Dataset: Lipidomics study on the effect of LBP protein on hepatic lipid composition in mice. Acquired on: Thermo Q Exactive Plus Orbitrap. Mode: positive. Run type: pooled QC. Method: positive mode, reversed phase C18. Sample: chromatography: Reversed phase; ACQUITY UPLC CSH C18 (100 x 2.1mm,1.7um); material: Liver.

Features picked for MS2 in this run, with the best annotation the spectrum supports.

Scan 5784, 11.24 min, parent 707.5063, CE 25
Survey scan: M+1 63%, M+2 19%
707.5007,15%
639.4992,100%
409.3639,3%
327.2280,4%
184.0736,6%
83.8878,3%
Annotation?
No annotation.

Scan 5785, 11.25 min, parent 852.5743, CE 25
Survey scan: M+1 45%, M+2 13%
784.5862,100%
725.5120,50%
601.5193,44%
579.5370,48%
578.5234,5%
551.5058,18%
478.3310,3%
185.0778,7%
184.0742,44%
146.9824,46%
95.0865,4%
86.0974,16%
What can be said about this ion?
Unassigned.

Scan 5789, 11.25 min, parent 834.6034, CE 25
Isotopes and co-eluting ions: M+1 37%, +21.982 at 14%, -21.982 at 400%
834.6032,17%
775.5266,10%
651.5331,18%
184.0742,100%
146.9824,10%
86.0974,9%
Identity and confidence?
Lipid PC 40:6 (C48H84NO8P, [M+H]+); chains and positions are not fixed.
Annotated peaks: 86.0974: C5H12N+; 184.0742: C5H15NO4P+; 834.6032: C48H85NO8P+ precursor

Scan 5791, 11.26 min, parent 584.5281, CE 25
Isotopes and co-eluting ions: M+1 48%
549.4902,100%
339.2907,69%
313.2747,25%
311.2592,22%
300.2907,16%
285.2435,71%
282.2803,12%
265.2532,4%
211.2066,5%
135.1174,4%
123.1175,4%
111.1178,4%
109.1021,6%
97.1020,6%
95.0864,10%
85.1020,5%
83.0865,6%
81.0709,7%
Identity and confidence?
diacylglycerol; DG 32:1; C35H66O5; [M+NH4]+.
Annotated peaks: 81.0709: C6H9+; 83.0865: C6H11+; 85.1020: C6H13+; 95.0864: C7H11+; 97.1020: C7H13+; 109.1021: C8H13+; 211.2066: C14H27O+; 549.4902: C35H65O4+

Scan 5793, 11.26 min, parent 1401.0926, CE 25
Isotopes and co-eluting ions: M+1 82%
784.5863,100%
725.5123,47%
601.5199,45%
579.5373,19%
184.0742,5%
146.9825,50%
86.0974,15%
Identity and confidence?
Unknown.

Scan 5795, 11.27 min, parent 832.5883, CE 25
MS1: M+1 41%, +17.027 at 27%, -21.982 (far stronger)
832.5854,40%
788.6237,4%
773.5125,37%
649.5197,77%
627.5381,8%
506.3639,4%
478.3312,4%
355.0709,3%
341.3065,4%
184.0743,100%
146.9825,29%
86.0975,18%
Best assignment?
Composition C46H84NNaO8P+; not identified further. Likely class: Glycerophospholipids.
Annotated peaks: 86.0975: C5H12N+; 146.9825: C2H5NaO4P+; 773.5125: C43H75NaO8P+; 832.5854: C46H84NNaO8P+ precursor

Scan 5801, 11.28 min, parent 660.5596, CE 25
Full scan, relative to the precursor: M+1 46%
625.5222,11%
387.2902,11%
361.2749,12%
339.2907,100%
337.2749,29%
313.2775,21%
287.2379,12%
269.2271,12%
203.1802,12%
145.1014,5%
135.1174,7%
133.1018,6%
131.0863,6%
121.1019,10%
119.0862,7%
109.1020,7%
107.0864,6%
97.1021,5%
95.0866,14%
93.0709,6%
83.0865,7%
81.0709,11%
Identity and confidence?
Fragments are those of a diacylglycerol. Mass fits DG 38:5, C41H70O5, as [M+NH4]+.
Annotated peaks: 81.0709: C6H9+; 83.0865: C6H11+; 93.0709: C7H9+; 95.0866: C7H11+; 97.1021: C7H13+; 107.0864: C8H11+; 109.1020: C8H13+; 119.0862: C9H11+; 131.0863: C10H11+; 133.1018: C10H13+; 135.1174: C10H15+; 203.1802: C15H23+; 313.2775: C19H37O3+; 625.5222: C41H69O4+

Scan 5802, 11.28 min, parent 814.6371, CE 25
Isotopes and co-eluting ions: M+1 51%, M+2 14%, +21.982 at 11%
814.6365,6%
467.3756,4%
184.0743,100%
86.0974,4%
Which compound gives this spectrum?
PC 38:2, C46H88NO8P, [M+H]+; phosphatidylcholine by its class-specific fragments.
Annotated peaks: 86.0974: C5H12N+; 184.0743: C5H15NO4P+; 467.3756: C28H51O5+; 814.6365: C46H89NO8P+ precursor

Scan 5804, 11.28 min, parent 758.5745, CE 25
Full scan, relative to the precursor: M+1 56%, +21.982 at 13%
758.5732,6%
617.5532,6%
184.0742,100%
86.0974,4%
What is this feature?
Composition C42H81NO8P+; not identified further. Likely class: Glycerophospholipids.
Annotated peaks: 86.0974: C5H12N+; 184.0742: C5H15NO4P+; 617.5532: C40H73O4+; 758.5732: C42H81NO8P+ precursor

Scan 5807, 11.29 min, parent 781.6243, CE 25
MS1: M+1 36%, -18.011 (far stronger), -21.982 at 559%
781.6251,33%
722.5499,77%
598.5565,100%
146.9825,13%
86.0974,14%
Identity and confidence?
Ion C43H87N2NaO6P+, likely [M+Na]+ of C43H87N2O6P; structure open. Likely class: Sphingolipids.
Annotated peaks: 86.0974: C5H12N+; 146.9825: C2H5NaO4P+; 598.5565: C38H73NNaO2+; 722.5499: C40H78NNaO6P+; 781.6251: C43H87N2NaO6P+ precursor

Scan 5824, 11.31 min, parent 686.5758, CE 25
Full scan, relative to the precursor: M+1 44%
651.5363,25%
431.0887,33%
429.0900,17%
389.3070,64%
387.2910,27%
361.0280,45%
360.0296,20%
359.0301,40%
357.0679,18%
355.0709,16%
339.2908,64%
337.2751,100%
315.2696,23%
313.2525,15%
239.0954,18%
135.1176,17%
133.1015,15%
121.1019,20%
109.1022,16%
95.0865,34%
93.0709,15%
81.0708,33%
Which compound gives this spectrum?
Level 3: DG 40:6 | C43H72O5 | [M+NH4]+.
Annotated peaks: 81.0708: C6H9+; 93.0709: C7H9+; 95.0865: C7H11+; 109.1022: C8H13+; 133.1015: C10H13+; 135.1176: C10H15+; 239.0954: C15H13NO2+•; 315.2696: C22H35O+; 339.2908: C21H39O3+; 387.2910: C25H39O3+; 389.3070: C25H41O3+

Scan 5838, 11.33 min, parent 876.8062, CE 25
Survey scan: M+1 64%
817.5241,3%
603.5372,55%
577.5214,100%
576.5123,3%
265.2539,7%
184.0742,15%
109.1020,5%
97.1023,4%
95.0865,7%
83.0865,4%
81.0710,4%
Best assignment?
Lipid: TG 52:2 (C55H102O6, [M+NH4]+).
Annotated peaks: 81.0710: C6H9+; 83.0865: C6H11+; 95.0865: C7H11+; 109.1020: C8H13+; 265.2539: C18H33O+; 603.5372: C39H71O4+

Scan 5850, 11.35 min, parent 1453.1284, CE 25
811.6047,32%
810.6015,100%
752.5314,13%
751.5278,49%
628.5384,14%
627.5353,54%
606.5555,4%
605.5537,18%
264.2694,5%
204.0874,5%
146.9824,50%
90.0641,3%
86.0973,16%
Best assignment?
Unassigned.

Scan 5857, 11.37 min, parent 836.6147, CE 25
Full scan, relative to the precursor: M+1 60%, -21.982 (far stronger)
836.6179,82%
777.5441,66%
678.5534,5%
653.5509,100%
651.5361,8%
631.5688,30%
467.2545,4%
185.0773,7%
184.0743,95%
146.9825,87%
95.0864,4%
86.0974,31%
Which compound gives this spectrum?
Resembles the [M+Na]+ spectrum of PC 34:1 (m/z 782.5670); the precursor differs by +C4H6. 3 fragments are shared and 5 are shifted. That gives C46H88NO8P ([M+Na]+). The scaffold is a hypothesis.
Annotated peaks: 86.0974: C5H12N+; 146.9825: C2H5NaO4P+; 777.5441: C43H79NaO8P+; 836.6179: C46H88NNaO8P+ precursor

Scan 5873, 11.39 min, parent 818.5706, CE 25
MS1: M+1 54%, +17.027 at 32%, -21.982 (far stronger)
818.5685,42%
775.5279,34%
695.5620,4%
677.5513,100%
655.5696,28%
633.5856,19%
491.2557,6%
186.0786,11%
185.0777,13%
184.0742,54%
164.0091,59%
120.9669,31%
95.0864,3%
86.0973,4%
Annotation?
Composition C45H82NNaO8P+; not identified further. Likely class: Glycerophospholipids.
Annotated peaks: 86.0973: C5H12N+; 164.0091: C2H8NNaO4P+; 491.2557: C25H41NaO6P+; 677.5513: C43H74NaO4+; 818.5685: C45H82NNaO8P+ precursor

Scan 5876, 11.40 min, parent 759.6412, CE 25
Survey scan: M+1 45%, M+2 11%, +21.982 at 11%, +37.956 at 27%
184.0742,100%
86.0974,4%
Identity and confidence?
Lipid SM 38:1;O2 (C43H87N2O6P, [M+H]+); chains and positions are not fixed.
Annotated peaks: 86.0974: C5H12N+; 184.0742: C5H15NO4P+

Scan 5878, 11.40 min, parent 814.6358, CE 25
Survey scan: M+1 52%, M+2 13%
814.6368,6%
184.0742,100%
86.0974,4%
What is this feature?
Ion C46H89NO8P+, likely [M+H]+ of C46H88NO8P; structure open. Likely class: Glycerophospholipids.
Annotated peaks: 86.0974: C5H12N+; 184.0742: C5H15NO4P+; 814.6368: C46H89NO8P+ precursor

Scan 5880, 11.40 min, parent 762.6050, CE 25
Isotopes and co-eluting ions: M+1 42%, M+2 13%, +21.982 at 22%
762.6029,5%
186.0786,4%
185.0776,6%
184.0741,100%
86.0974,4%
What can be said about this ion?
[M+H]+ of PC 34:0, C42H84NO8P (rule-based lipid annotation).
Annotated peaks: 86.0974: C5H12N+; 184.0741: C5H15NO4P+; 762.6029: C42H85NO8P+ precursor

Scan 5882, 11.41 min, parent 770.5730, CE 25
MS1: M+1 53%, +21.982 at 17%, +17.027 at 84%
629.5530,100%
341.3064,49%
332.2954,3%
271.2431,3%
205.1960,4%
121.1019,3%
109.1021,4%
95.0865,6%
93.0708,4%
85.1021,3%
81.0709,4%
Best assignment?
phosphatidylethanolamine; PE 38:3; C43H80NO8P; [M+H]+.
Annotated peaks: 81.0709: C6H9+; 93.0708: C7H9+; 95.0865: C7H11+; 109.1021: C8H13+; 341.3064: C21H41O3+; 629.5530: C41H73O4+

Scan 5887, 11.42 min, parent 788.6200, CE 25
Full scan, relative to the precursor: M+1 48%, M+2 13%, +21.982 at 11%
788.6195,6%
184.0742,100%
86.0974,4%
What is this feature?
Ion C44H87NO8P+, likely [M+H]+ of C44H86NO8P; structure open. Likely class: Glycerophospholipids.
Annotated peaks: 86.0974: C5H12N+; 184.0742: C5H15NO4P+; 788.6195: C44H87NO8P+ precursor
